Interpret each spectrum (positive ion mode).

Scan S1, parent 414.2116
89.060:31[C4H9O2+] 113.059:7[C6H9O2+] 117.054:2 120.044:10[C7H6NO+] 132.044:20[C8H6NO+] 133.086:12[C6H13O3+] 146.060:8[C9H8NO+] 150.055:26[C8H8NO2+] 164.034:3 164.070:14[C9H10NO2+] 176.070:14[C10H10NO2+] 178.086:90[C10H12NO2+] 190.086:45[C11H12NO2+] 192.065:4[C10H10NO3+] 200.070:3 218.081:72[C12H12NO3+ (C8H20O5 lost)] 234.112:4[C13H16NO3+ (C7H16O5 lost)] 236.091:12[C12H14NO4+ (C8H18O4 lost)] 236.127:3 238.107:2 246.112:3 262.107:7 264.122:3 280.117:7[C14H18NO5+ (C6H14O3 lost)] 324.144:6[C16H22NO6+ (C4H10O2 lost)] 350.160:4 368.170:100[C18H26NO7+ (C2H6O lost)] 414.214:10[C20H32NO8+ precursor]
-> Ion C20H32NO8+, likely [M+H]+ of C20H31NO8; structure open. Class: Benzene and substituted derivatives. Confidence 0.98. Elutes at 3.2 min.

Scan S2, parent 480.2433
89.060:10[C4H9O2+] 111.044:5[C6H7O2+] 113.059:100[C6H9O2+] 133.086:10[C6H13O3+] 157.049:6[C7H9O4+] 245.101:10[C11H17O6+] 289.127:4 357.154:2
-> Ion C21H38NO11+, likely [M+NH4]+ of C21H34O11; structure open. Confidence 0.81. Elutes at 3.2 min.

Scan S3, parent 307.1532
85.028:7[C4H5O2+] 87.044:7[C4H7O2+] 89.060:4 91.054:3 101.060:6[C5H9O2+] 105.070:8[C8H9+] 107.049:12[C7H7O+] 121.065:6[C8H9O+ (C9H14O4 lost)] 129.054:100[C6H9O3+ (C11H14O2 lost)] 131.085:2 133.065:16[C9H9O+ (C8H14O4 lost)] 133.086:4 133.101:9[C10H13+ (C7H10O5 lost)] 134.089:2 135.080:82[C9H11O+ (C8H12O4 lost)] 146.072:2 159.080:3 161.096:30[C11H13O+ (C6H10O4 lost)] 173.096:8[C12H13O+ (C5H10O4 lost)] 191.106:5[C12H15O2+ (C5H8O3 lost)] 199.111:3 201.091:4 205.122:6[C13H17O2+ (C4H6O3 lost)] 220.178:5 223.133:16[C13H19O3+ (C4H4O2 lost)] 279.158:3 290.167:9 307.153:16[C17H23O5+ precursor]
-> Composition C17H23O5+; not identified further. Confidence 0.98. Elutes at 3.3 min.

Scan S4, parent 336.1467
89.060:5[C4H9O2+] 113.042:56[C6H9S+] 113.059:100[C6H9O2+] 127.075:4 133.086:8[C6H13O3+] 145.086:14[C7H13O3+ (C7H13NO3S lost)] 151.096:17[C6H15O4+ (C8H11NO2S lost)] 185.063:9[C9H13O2S+ (C5H13NO4 lost)] 187.078:2 219.122:7[C10H19O5+ (C4H7NOS lost)] 291.125:41[C13H23O5S+ (CH3NO lost)] 319.120:26[C14H23O6S+ (NH3 lost)]
-> Tentative composition C14H26NO6S+. Confidence 0.84. Elutes at 3.4 min.

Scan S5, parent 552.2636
83.049:3 101.059:3 111.044:12[C6H7O2+] 113.059:2 129.054:3 135.080:4 155.070:49[C8H11O3+] 173.080:100[C8H13O4+] 199.096:2 217.107:43[C10H17O5+] 345.154:28[C16H25O8+] 389.180:8[C18H29O9+ (C6H13NO4 lost)] 517.226:8[C24H37O12+ (H2O + NH3 lost)]
-> Ion C24H42NO13+, likely [M+NH4]+ of C24H38O13; structure open. Class: Carboxylic acids and derivatives. Confidence 0.98. Elutes at 3.4 min.
Possible structures for C24H38O13 [M+NH4]+ (probability): 8% O=C(O)CCCCC(=O)OCCOC(=O)CCCCC(=O)OCCOC(=O)CCCCC(=O)OCCO (in silico) | 3% O=C(O)CCCCC(=O)OCCOCCOC(=O)CCCCC(=O)OCCOC(=O)CCCCC(=O)O (in silico) | 89% not listed

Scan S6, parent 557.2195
75.044:1[C3H7O2+] 83.086:1[C6H11+] 99.080:1 111.044:1[C6H7O2+] 111.080:1 113.059:2[C6H9O2+] 115.075:1[C6H11O2+] 117.091:1[C6H13O2+] 133.086:2[C6H13O3+] 155.070:7[C8H11O3+] 169.047:4[C6H10NaO4+] 173.081:4[C8H13O4+] 173.117:1[C9H17O3+] 191.127:1[C9H19O4+] 195.062:3[C8H12NaO4+] 199.096:1[C10H15O4+] 213.073:8[C8H14NaO5+] 217.107:4[C10H17O5+] 239.089:3[C10H16NaO5+] 341.120:16[C14H22NaO8+] 367.136:8[C16H24NaO8+ (C8H14O5 lost)] 385.146:19[C16H26NaO9+ (C8H12O4 lost)] 411.162:8[C18H28NaO9+ (C6H10O4 lost)] 557.219:100[C24H38NaO13+ precursor]
-> Ion C24H38NaO13+, likely [M+Na]+ of C24H38O13; structure open. Confidence 0.99. Elutes at 3.4 min.
Possible structures for C24H38O13 [M+Na]+ (probability): 17% O=C(O)CCCCC(=O)OCCOC(=O)CCCCC(=O)OCCOC(=O)CCCCC(=O)OCCO (in silico) | 83% not listed

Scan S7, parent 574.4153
75.044:57[C3H7O2+] 85.065:3 87.044:3 89.060:4[C4H9O2+] 91.039:7[C3H7O3+] 97.065:21[C6H9O+] 99.080:29[C6H11O+] 101.096:4 113.060:43[C6H9O2+] 114.063:2 115.075:79[C6H11O2+] 117.091:46[C6H13O2+] 131.070:4[C6H11O3+] 133.086:100[C6H13O3+] 173.117:66[C9H17O3+] 175.133:13[C9H19O3+] 191.127:56[C9H19O4+] 231.159:9[C12H23O4+] 233.175:3 249.169:27[C12H25O5+] 307.210:16[C15H31O6+] 365.253:7 423.294:3 447.346:7 448.350:3 557.390:13[C27H57O11+ (NH3 lost)]
-> Ion C27H60NO11+, likely [M+NH4]+ of C27H56O11; structure open. Confidence 0.96. Elutes at 3.4 min.

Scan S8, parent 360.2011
81.033:3 81.070:3 83.049:8[C5H7O+] 87.044:8[C4H7O2+] 89.060:10[C4H9O2+] 105.034:4 113.059:49[C6H9O2+] 123.080:5[C8H11O+] 129.054:44[C6H9O3+] 133.086:9[C6H13O3+] 133.101:5[C10H13+] 151.075:3 153.054:8[C8H9O3+] 161.096:3 165.091:3 169.086:8[C9H13O3+ (C8H17NO4 lost)] 179.106:5[C11H15O2+ (C6H15NO5 lost)] 186.112:3 191.107:8[C12H15O2+ (C5H15NO5 lost)] 193.086:100[C11H13O3+ (C6H17NO4 lost)] 197.117:4 209.117:5[C12H17O3+ (C5H13NO4 lost)] 223.132:5[C13H19O3+ (C4H11NO4 lost)] 237.112:17 254.146:3 255.122:4[C13H19O5+ (C4H11NO2 lost)] 325.162:11 343.174:5[C17H27O7+ (NH3 lost)]
-> Tentative composition C17H30NO7+. Confidence 0.82. Elutes at 3.4 min.

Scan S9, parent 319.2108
83.049:9[C5H7O+] 89.060:5[C4H9O2+] 101.060:46[C5H9O2+] 105.070:6[C8H9+] 111.044:60[C6H7O2+] 113.060:22[C6H9O2+] 123.080:6[C8H11O+ (C8H20O5 lost)] 123.116:3 127.075:5[C7H11O2+ (C9H20O4 lost)] 128.078:4 129.054:73[C6H9O3+ (C10H22O3 lost)] 133.065:9[C9H9O+ (C7H22O5 lost)] 136.904:3 141.091:3 147.065:67[C6H11O4+ (C10H20O2 lost)] 151.097:3 151.111:5[C10H15O+ (C6H16O5 lost)] 153.052:3 169.122:3 179.106:6 185.081:9 189.088:22 197.117:10 213.112:3 214.115:4 215.128:100[C11H19O4+ (C5H12O2 lost)] 301.200:87[C16H29O5+ (H2O lost)] 302.166:3
-> Ion C16H31O6+, likely [M+H]+ of C16H30O6; structure open. Class: Fatty Acyls. Confidence 0.97. Elutes at 3.5 min.
Possible structures for C16H30O6 [M+H]+ (probability): 21% bis(3-hydroxy-2,2-dimethylpropyl) hexanedioate, CC(C)(CO)COC(=O)CCCCC(=O)OCC(C)(C)CO | 5% bis(5-hydroxypentyl) hexanedioate, O=C(CCCCC(=O)OCCCCCO)OCCCCCO | 74% not listed

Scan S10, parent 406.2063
87.044:4[C4H7O2+] 89.060:5[C4H9O2+] 99.080:4 101.059:7[C5H9O2+] 113.059:29[C6H9O2+] 127.075:15[C7H11O2+] 129.054:100[C6H9O3+] 133.085:4[C6H13O3+] 157.086:3 171.101:5[C9H15O3+] 199.096:59[C10H15O4+] 243.122:3 261.132:8[C12H21O6+ (C6H11NO3 lost)] 287.148:2 305.158:31[C14H25O7+ (C4H7NO2 lost)]
-> Ion C18H32NO9+, likely [M+NH4]+ of C18H28O9; structure open. Confidence 0.97. Elutes at 3.5 min.

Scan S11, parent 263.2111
124.112:8[C8H14N+ (C8H13NO lost)] 150.128:12[C10H16N+ (C6H11NO lost)] 180.175:2 192.174:2 218.190:2 235.116:1 235.216:62[C15H27N2+ (CO lost)] 263.211:100[C16H27N2O+ precursor]
-> Composition C16H27N2O+; not identified further. Confidence 1.00. Elutes at 3.5 min.

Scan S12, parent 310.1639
83.049:3 101.060:100[C5H9O2+] 127.075:7[C7H11O2+ (C9H13NO3 lost)] 145.086:13[C7H13O3+ (C9H11NO2 lost)] 178.086:5[C10H12NO2+ (C6H12O3 lost)] 202.086:3 248.128:13[C14H18NO3+ (C2H6O2 lost)] 264.122:66[C14H18NO4+ (C2H6O lost)] 310.166:2[C16H24NO5+ precursor]
-> Composition C16H24NO5+; not identified further. Confidence 0.97. Elutes at 3.7 min.

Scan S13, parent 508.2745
89.060:5[C4H9O2+] 113.059:100[C6H9O2+] 123.080:2 129.054:6[C6H9O3+] 133.086:5[C6H13O3+] 167.070:19[C9H11O3+] 185.080:18[C9H13O4+] 273.132:10[C13H21O6+] 317.159:4 385.185:4
-> Ion C23H42NO11+, likely [M+NH4]+ of C23H38O11; structure open. Confidence 0.85. Elutes at 3.7 min.

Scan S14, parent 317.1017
113.059:4 135.080:4[C9H11O+ (C8H6O5 lost)] 149.023:100[C8H5O3+ (C9H12O3 lost)] 179.106:6 193.049:5[C10H9O4+ (C7H8O2 lost)] 195.028:5[C9H7O5+ (C8H10O lost)] 223.105:6 255.065:59[C15H11O4+ (C2H6O2 lost)] 299.091:11[C17H15O5+ (H2O lost)]
-> Ion C17H17O6+, likely [M+H]+ of C17H16O6; structure open. Confidence 0.80. Elutes at 3.7 min.

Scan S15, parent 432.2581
89.060:50[C4H9O2+] 107.085:2 109.065:2 113.060:100[C6H9O2+] 133.086:78[C6H13O3+] 135.080:3 151.075:10[C9H11O2+] 153.091:3 163.148:11[C12H19+] 173.132:4 179.070:5[C10H11O3+] 179.106:10[C11H15O2+] 181.086:3 191.143:12[C13H19O+] 197.080:4 201.127:5[C14H17O+] 209.153:12[C13H21O2+] 219.138:17[C14H19O2+] 237.148:10[C14H21O3+ (C7H17NO5 lost)] 241.107:11[C12H17O5+ (C9H21NO3 lost)] 265.143:8 281.174:15[C16H25O4+ (C5H13NO4 lost)] 309.132:7 309.169:10 327.180:4[C17H27O6+ (C4H11NO2 lost)] 369.227:2 397.225:4 415.233:81[C21H35O8+ (NH3 lost)]
-> Tentative composition C21H38NO8+. Confidence 0.77. Elutes at 3.8 min.

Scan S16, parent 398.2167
83.049:7[C5H7O+] 89.060:21[C4H9O2+] 120.044:6[C7H6NO+] 127.075:82[C7H11O2+] 133.086:12[C6H13O3+] 150.055:2 164.070:7[C9H10NO2+] 176.107:2 178.086:11[C10H12NO2+] 202.086:100[C12H12NO2+ (C8H20O5 lost)] 220.097:6[C12H14NO3+ (C8H18O4 lost)] 246.112:7 248.128:33[C14H18NO3+ (C6H14O4 lost)] 264.122:4 352.175:41[C18H26NO6+ (C2H6O lost)] 370.026:4
-> Ion C20H32NO7+, likely [M+H]+ of C20H31NO7; structure open. Confidence 0.97. Elutes at 3.8 min.

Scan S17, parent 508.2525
87.044:5[C4H7O2+] 107.049:5[C7H7O+] 113.060:10[C6H9O2+] 121.065:3 129.054:18[C6H9O3+] 135.080:100[C9H11O+] 157.049:3 161.096:5[C11H13O+] 175.060:6[C7H11O5+] 179.106:55[C11H15O2+] 219.086:3 223.133:34[C13H19O3+] 291.122:3 309.132:10[C16H21O6+ (C10H17NO3 lost)] 339.143:5[C17H23O7+ (C9H15NO2 lost)] 353.159:2 473.216:5[C26H33O8+ (H2O + NH3 lost)]
-> Ion C26H38NO9+, likely [M+NH4]+ of C26H34O9; structure open. Confidence 0.97. Elutes at 3.8 min.

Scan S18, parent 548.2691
89.060:5[C4H9O2+] 109.065:6[C7H9O+] 111.044:6[C6H7O2+] 113.060:22[C6H9O2+] 133.086:4 135.080:5[C9H11O+] 157.049:2 179.070:4 179.106:2 197.081:7[C10H13O4+] 209.117:6[C12H17O3+] 225.076:100[C11H13O5+] 245.101:3 269.101:3 311.109:4 313.127:15[C15H21O7+] 355.136:8 531.243:10[C25H39O12+ (NH3 lost)]
-> Tentative composition C25H42NO12+. Confidence 0.81. Elutes at 4.0 min.

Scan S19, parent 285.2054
81.070:14[C6H9+] 95.085:15[C7H11+ (C9H18O4 lost)] 97.065:100[C6H9O+ (C10H20O3 lost)] 107.085:25[C8H11+ (C8H18O4 lost)] 109.101:19[C8H13+ (C8H16O4 lost)] 111.080:11[C7H11O+ (C9H18O3 lost)] 113.060:23[C6H9O2+ (C10H20O2 lost)] 115.075:17[C6H11O2+ (C10H18O2 lost)] 117.091:21[C6H13O2+ (C10H16O2 lost)] 121.101:36[C9H13+ (C7H16O4 lost)] 123.117:25[C9H15+ (C7H14O4 lost)] 137.132:16[C10H17+ (C6H12O4 lost)] 139.112:12[C9H15O+ (C7H14O3 lost)] 141.054:24[C7H9O3+ (C9H20O lost)] 147.117:23[C11H15+ (C5H14O4 lost)] 151.112:13[C10H15O+ (C6H14O3 lost)] 155.106:13[C9H15O2+ (C7H14O2 lost)] 156.011:31 165.127:33[C11H17O+ (C5H12O3 lost)] 177.164:23[C13H21+ (C3H8O4 lost)] 193.122:99 195.174:14[C13H23O+ (C3H6O3 lost)] 205.159:18[C14H21O+ (C2H8O3 lost)] 211.133:31[C12H19O3+ (C4H10O lost)] 223.169:25[C14H23O2+ (C2H6O2 lost)] 240.232:90 267.195:37[C16H27O3+ (H2O lost)] 285.207:12[C16H29O4+ precursor]
-> Composition C16H29O4+; not identified further. Confidence 0.91. Elutes at 4.0 min.

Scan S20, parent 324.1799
101.060:100[C5H9O2+] 113.060:24[C6H9O2+] 145.086:19[C7H13O3+ (C10H13NO2 lost)] 192.101:2 262.143:4[C15H20NO3+ (C2H6O2 lost)] 278.138:28[C15H20NO4+ (C2H6O lost)] 324.181:16[C17H26NO5+ precursor]
-> Composition C17H26NO5+; not identified further. Confidence 0.99. Elutes at 4.0 min.

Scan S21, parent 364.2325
81.070:7[C6H9+] 85.065:2 99.080:100[C6H11O+] 111.080:3 113.060:78[C6H9O2+] 127.075:3 129.091:13[C7H13O2+] 155.107:7[C9H15O2+] 157.086:5[C8H13O3+] 159.102:9[C8H15O3+] 171.101:28[C9H15O3+ (C8H19NO4 lost)] 173.117:6[C9H17O3+ (C8H17NO4 lost)] 201.112:31[C10H17O4+ (C7H17NO3 lost)] 219.123:17[C10H19O5+ (C7H15NO2 lost)] 231.122:3 285.169:34[C15H25O5+ (C2H9NO2 lost)] 317.195:20[C16H29O6+ (CH5NO lost)] 347.206:38[C17H31O7+ (NH3 lost)]
-> Tentative composition C17H34NO7+. Confidence 0.88. Elutes at 4.1 min.

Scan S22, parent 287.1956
83.049:4[C5H7O+] 83.086:7[C6H11+] 97.101:2 98.060:4[C5H8NO+ (C9H19NO3 lost)] 98.096:12[C6H12N+ (C8H15NO4 lost)] 102.055:15[C4H8NO2+ (C10H19NO2 lost)] 112.076:17[C6H10NO+ (C8H17NO3 lost)] 112.112:11[C7H14N+ (C7H13NO4 lost)] 113.060:100[C6H9O2+ (C8H18N2O2 lost)] 123.117:6[C9H15+ (C5H12N2O4 lost)] 125.096:3 126.091:9[C7H12NO+ (C7H15NO3 lost)] 126.128:8[C8H16N+ (C6H11NO4 lost)] 140.143:5[C9H18N+ (C5H9NO4 lost)] 142.159:22[C9H20N+ (C5H7NO4 lost)] 151.112:5[C10H15O+ (C4H12N2O3 lost)] 153.091:3 154.094:4 168.138:56[C10H18NO+ (C4H9NO3 lost)] 183.149:3 185.165:99[C10H21N2O+ (C4H6O3 lost)] 197.059:3 226.180:25[C13H24NO2+ (CH3NO2 lost)] 240.078:3 243.206:82[C13H27N2O2+ (CO2 lost)] 269.118:4 269.185:19[C14H25N2O3+ (H2O lost)] 287.196:33[C14H27N2O4+ precursor]
-> Ion C14H27N2O4+, likely [M+H]+ of C14H26N2O4; structure open. Confidence 0.94. Elutes at 4.1 min.

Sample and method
Source: Homo sapiens
Acquired on: Q Exactive
Clinical group: no disease reported
Extract: methanol-water (1:1)
Material: tooth powder
Method: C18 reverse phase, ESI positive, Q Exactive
Title: phase2 1000 teeth
